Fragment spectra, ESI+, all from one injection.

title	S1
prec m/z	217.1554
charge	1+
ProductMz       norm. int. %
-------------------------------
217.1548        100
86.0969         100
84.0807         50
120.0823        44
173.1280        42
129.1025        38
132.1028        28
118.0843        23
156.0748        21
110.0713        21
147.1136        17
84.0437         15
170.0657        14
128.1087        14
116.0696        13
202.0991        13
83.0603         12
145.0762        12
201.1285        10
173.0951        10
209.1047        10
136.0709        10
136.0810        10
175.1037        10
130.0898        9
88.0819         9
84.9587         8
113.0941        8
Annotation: The ion is C10H21N2O3+. Class: Carboxylic acids and derivatives. RT = 0.6 min.
Peak assignments: 83.0603 = C4H7N2+; 84.0437 = C4H6NO+; 84.0807 = C5H10N+; 86.0969 = C5H12N+; 129.1025 = C6H13N2O+; 132.1028 = C6H14NO2+; 147.1136 = C6H15N2O2+; 173.1280 = C8H17N2O2+; 217.1548 = C10H21N2O3+ (precursor)

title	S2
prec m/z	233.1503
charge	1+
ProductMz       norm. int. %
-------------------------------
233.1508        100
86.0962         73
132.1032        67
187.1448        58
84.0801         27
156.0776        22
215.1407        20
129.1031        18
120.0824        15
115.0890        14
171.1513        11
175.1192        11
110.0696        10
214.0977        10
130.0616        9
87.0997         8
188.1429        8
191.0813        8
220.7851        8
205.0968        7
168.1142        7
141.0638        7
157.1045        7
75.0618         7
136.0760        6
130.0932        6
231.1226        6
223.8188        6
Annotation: Ion C10H21N2O4+, likely [M+H]+ of C10H20N2O4; structure open. Class: Carboxylic acids and derivatives. RT = 0.7 min.
Structure candidates for C10H20N2O4 [M+H]+, most likely first: Threonylleucine, CC(C)CC(NC(=O)C(N)C(C)O)C(=O)O 0.06; Thr-Ile, CCC(C)C(NC(=O)C(N)C(C)O)C(=O)O 0.04; something else 0.90
Peak assignments: 84.0801 = C5H10N+; 86.0962 = C5H12N+; 129.1031 = C6H13N2O+; 132.1032 = C6H14NO2+; 136.0760 = C8H10NO+; 187.1448 = C9H19N2O2+; 215.1407 = C10H19N2O3+; 233.1508 = C10H21N2O4+ (precursor)

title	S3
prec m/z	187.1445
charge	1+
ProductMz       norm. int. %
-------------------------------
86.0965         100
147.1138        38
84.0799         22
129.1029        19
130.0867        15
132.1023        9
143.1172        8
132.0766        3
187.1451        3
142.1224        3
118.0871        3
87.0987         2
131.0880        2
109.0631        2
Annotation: The ion is C9H19N2O2+. RT = 0.7 min.
Peak assignments: 84.0799 = C5H10N+; 86.0965 = C5H12N+; 129.1029 = C6H13N2O+; 130.0867 = C6H12NO2+; 132.1023 = C6H14NO2+; 143.1172 = C7H15N2O+; 147.1138 = C6H15N2O2+; 187.1451 = C9H19N2O2+ (precursor)

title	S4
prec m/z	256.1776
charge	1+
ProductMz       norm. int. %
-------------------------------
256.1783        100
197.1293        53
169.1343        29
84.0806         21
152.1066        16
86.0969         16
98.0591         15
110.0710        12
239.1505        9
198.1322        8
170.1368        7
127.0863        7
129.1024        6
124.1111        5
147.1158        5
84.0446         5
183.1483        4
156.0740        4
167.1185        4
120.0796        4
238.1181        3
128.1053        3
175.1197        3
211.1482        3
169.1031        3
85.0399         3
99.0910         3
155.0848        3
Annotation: Ion C11H22N5O2+, likely [M+H]+ of C11H21N5O2; structure open. Class: Carboxylic acids and derivatives. RT = 0.8 min.
Structure candidates for C11H21N5O2 [M+H]+, most likely first: CC(C)C1NC(=O)C(CCCNC(=N)N)NC1=O (in silico) 0.11; something else 0.89
Peak assignments: 84.0446 = C4H6NO+; 84.0806 = C5H10N+; 85.0399 = C3H5N2O+; 86.0969 = C5H12N+; 99.0910 = C5H11N2+; 110.0710 = C5H8N3+; 127.0863 = C6H11N2O+; 129.1024 = C6H13N2O+; 152.1066 = C9H14NO+; 167.1185 = C9H15N2O+; 169.1343 = C9H17N2O+; 175.1197 = C6H15N4O2+; 197.1293 = C10H17N2O2+; 239.1505 = C11H19N4O2+; 256.1783 = C11H22N5O2+ (precursor)

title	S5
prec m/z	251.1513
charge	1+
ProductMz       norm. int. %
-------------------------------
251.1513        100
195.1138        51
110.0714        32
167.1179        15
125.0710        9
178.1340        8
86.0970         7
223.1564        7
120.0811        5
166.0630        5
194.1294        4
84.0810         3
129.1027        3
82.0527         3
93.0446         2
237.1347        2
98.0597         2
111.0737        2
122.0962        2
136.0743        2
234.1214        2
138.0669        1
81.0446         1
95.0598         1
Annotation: Ion C12H19N4O2+, likely [M+H]+ of C12H18N4O2; structure open. Class: Carboxylic acids and derivatives. RT = 0.6 min.
Structure candidates for C12H18N4O2 [M+H]+, most likely first: Cyclo(histidyl-leucyl), CC(C)CC1NC(=O)C(Cc2cnc[nH]2)NC1=O 0.37; something else 0.63
Peak assignments: 84.0810 = C5H10N+; 86.0970 = C5H12N+; 93.0446 = C5H5N2+; 98.0597 = C5H8NO+; 110.0714 = C5H8N3+; 120.0811 = C8H10N+; 125.0710 = C6H9N2O+; 129.1027 = C6H13N2O+; 167.1179 = C9H15N2O+; 178.1340 = C10H16N3+; 194.1294 = C10H16N3O+; 195.1138 = C10H15N2O2+; 223.1564 = C11H19N4O+; 237.1347 = C11H17N4O2+; 251.1513 = C12H19N4O2+ (precursor)

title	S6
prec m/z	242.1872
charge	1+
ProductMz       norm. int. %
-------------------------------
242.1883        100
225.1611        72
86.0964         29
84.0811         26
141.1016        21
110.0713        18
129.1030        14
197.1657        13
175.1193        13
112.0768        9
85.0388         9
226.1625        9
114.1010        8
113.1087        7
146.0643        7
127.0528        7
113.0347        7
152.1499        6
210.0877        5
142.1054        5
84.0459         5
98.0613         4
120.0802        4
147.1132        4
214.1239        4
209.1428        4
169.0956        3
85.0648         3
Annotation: The ion is C12H24N3O2+. RT = 0.7 min.
Structure candidates for C12H25N3O3 [M+H-H2O]+, most likely first: H-Lys-Leu-OH, CC(C)CC(NC(=O)C(N)CCCCN)C(=O)O 0.20; something else 0.80
Peak assignments: 84.0811 = C5H10N+; 85.0388 = C3H5N2O+; 85.0648 = C5H9O+; 86.0964 = C5H12N+; 110.0713 = C5H8N3+; 112.0768 = C6H10NO+; 113.0347 = C4H5N2O2+; 120.0802 = C8H10N+; 129.1030 = C6H13N2O+; 141.1016 = C7H13N2O+; 147.1132 = C6H15N2O2+; 197.1657 = C11H21N2O+; 225.1611 = C12H21N2O2+; 242.1883 = C12H24N3O2+ (precursor)

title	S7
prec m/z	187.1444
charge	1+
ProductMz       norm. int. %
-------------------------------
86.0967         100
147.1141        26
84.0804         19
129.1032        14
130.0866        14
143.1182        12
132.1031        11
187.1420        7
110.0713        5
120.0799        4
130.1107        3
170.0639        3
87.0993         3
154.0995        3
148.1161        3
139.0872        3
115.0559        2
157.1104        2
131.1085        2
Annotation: The ion is C9H19N2O2+. RT = 0.7 min.
Peak assignments: 84.0804 = C5H10N+; 86.0967 = C5H12N+; 129.1032 = C6H13N2O+; 130.0866 = C6H12NO2+; 132.1031 = C6H14NO2+; 143.1182 = C7H15N2O+; 147.1141 = C6H15N2O2+

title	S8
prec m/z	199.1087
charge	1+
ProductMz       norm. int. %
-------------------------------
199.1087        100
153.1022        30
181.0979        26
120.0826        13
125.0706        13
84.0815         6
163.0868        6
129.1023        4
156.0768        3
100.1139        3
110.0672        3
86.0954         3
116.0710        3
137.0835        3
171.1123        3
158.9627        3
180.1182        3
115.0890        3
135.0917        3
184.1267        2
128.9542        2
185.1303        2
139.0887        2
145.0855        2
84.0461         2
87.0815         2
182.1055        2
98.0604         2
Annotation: The ion is C9H15N2O3+. RT = 0.6 min.
Peak assignments: 84.0815 = C5H10N+; 87.0815 = C5H11O+; 98.0604 = C5H8NO+; 116.0710 = C5H10NO2+; 125.0706 = C6H9N2O+; 129.1023 = C6H13N2O+; 135.0917 = C8H11N2+; 145.0855 = C7H13O3+; 153.1022 = C8H13N2O+; 163.0868 = C9H11N2O+; 171.1123 = C8H15N2O2+; 181.0979 = C9H13N2O2+; 199.1087 = C9H15N2O3+ (precursor)

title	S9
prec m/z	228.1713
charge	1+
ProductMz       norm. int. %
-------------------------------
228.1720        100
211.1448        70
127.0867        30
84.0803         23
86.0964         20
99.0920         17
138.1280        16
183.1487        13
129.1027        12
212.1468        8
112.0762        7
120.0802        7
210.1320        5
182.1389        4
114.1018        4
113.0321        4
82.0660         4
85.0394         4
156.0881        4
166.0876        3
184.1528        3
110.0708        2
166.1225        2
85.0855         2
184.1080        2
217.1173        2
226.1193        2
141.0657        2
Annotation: Ion C11H22N3O2+, likely [M+H]+ of C11H21N3O2; structure open. RT = 0.5 min.
Structure candidates for C11H21N3O2 [M+H]+, most likely first: CC(C)CC1NC(=O)C(CCCN)NC1=O (in silico) 0.06; 3-(4-aminobutyl)-6-propan-2-ylpiperazine-2,5-dione, CC(C)C1NC(=O)C(CCCCN)NC1=O (in silico) 0.04; something else 0.90
Peak assignments: 82.0660 = C5H8N+; 84.0803 = C5H10N+; 85.0394 = C3H5N2O+; 86.0964 = C5H12N+; 99.0920 = C5H11N2+; 112.0762 = C6H10NO+; 114.1018 = C5H12N3+; 120.0802 = C8H10N+; 127.0867 = C6H11N2O+; 129.1027 = C6H13N2O+; 138.1280 = C9H16N+; 183.1487 = C10H19N2O+; 211.1448 = C11H19N2O2+; 228.1720 = C11H22N3O2+ (precursor)

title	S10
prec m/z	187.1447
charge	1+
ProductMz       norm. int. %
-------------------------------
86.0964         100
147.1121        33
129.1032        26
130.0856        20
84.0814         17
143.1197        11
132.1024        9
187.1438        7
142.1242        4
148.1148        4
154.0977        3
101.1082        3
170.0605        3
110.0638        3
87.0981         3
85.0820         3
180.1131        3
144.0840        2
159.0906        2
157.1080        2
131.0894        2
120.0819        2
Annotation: The ion is C9H19N2O2+. RT = 0.6 min.
Peak assignments: 84.0814 = C5H10N+; 86.0964 = C5H12N+; 129.1032 = C6H13N2O+; 130.0856 = C6H12NO2+; 132.1024 = C6H14NO2+; 147.1121 = C6H15N2O2+; 187.1438 = C9H19N2O2+ (precursor)

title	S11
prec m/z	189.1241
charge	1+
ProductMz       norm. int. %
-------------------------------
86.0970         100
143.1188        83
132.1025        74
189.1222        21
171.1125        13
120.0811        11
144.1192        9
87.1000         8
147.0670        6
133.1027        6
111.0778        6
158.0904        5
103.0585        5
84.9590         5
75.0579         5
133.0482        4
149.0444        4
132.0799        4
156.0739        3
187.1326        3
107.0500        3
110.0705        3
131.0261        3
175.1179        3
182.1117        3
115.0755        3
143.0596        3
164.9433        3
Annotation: Ion C8H17N2O3+, likely [M+H]+ of C8H16N2O3; structure open. Class: Carboxylic acids and derivatives. RT = 0.7 min.
Structure candidates for C8H16N2O3 [M+H]+, most likely first: Gly-Ile, CCC(C)C(NC(=O)CN)C(=O)O 0.17; something else 0.83
Peak assignments: 86.0970 = C5H12N+; 132.1025 = C6H14NO2+; 143.1188 = C7H15N2O+; 171.1125 = C8H15N2O2+; 189.1222 = C8H17N2O3+ (precursor)

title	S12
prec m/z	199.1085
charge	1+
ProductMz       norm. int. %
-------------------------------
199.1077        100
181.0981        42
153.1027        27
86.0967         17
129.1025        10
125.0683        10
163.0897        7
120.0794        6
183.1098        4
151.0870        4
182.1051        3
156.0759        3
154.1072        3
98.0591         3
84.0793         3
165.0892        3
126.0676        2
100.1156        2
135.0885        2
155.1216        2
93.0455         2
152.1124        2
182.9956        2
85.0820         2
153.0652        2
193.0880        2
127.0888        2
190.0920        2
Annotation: The ion is C9H15N2O3+. RT = 0.6 min.
Peak assignments: 86.0967 = C5H12N+; 93.0455 = C5H5N2+; 129.1025 = C6H13N2O+; 151.0870 = C8H11N2O+; 153.0652 = C7H9N2O2+; 153.1027 = C8H13N2O+; 181.0981 = C9H13N2O2+; 199.1077 = C9H15N2O3+ (precursor)

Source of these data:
Species: Gordonibacter sp.
Acquired on: maXis
Preparation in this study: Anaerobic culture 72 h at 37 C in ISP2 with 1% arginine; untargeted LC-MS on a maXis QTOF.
Run details: method: maXis; setting: anaerobic, 37 C; time: 72 h; medium: ISP2 with 1% arginine; strain: 28C
Title: UCSF E lenta cultures of 30 isolates
Keywords: culture
